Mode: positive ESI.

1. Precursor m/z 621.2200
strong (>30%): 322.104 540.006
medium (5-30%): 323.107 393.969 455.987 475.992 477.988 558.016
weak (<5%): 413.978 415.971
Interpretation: Likely formula C17H17NO4 ([2M+Na]+, ion C34H34N2NaO8+). This ion alone may not settle the call. Estimated probability 0.93. Elutes at 4.8 min.
Peaks:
  322.104 = C17H17NNaO4+

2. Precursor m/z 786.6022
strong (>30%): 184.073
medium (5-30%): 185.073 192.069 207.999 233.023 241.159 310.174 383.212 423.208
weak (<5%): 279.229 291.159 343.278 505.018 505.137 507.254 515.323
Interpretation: Fragments are those of a phosphatidylcholine. Mass fits PC 36:2, C44H84NO8P, as [M+H]+. Elutes at 7.2 min.
Peaks:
  184.073 = C5H15NO4P+
  241.159 = C17H21O+
  291.159 = C17H23O4+

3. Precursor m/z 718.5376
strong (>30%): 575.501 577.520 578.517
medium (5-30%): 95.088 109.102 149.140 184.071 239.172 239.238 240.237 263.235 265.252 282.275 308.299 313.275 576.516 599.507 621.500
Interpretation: Ion formula C39H77NO8P+; adduct and structure open. Estimated probability 1.00. Elutes at 8.3 min.
Peaks:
  109.102 = C8H13+
  239.238 = C16H31O+
  265.252 = C18H33O+
  313.275 = C19H37O3+
  575.501 = C37H67O4+
  576.516 = C33H71NO4P+
  577.520 = C37H69O4+
  578.517 = C36H68NO4+
  621.500 = C38H70O4P+ (CH7NO4 lost)

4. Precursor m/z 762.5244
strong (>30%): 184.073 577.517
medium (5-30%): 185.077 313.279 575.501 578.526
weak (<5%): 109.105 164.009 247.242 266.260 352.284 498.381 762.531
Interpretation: PS 34:1, C40H76NO10P, [M+H]+; phosphatidylserine by its class-specific fragments. Only the total of carbons and double bonds is known. Elutes at 8.7 min.
Peaks:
  247.242 = C18H31+
  352.284 = C21H38NO3+
  498.381 = C28H52NO6+
  575.501 = C37H67O4+
  577.517 = C37H69O4+
  578.526 = C33H73NO4P+
  762.531 = C40H77NO10P+ (precursor)

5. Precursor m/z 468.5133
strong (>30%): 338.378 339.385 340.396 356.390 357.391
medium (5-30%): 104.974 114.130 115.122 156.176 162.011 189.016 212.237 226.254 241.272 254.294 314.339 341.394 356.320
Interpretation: Ion formula C31H66NO+; adduct and structure open. Estimated probability 0.97. Elutes at 10.2 min.
Peaks:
  156.176 = C10H22N+
  212.237 = C14H30N+
  226.254 = C15H32N+
  338.378 = C23H48N+
  340.396 = C23H50N+
  356.390 = C23H50NO+

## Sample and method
Instrument: maXis
Sample metadata: method: C18 reverse phase, ESI positive, maXis Q-TOF; run type: standard
Project: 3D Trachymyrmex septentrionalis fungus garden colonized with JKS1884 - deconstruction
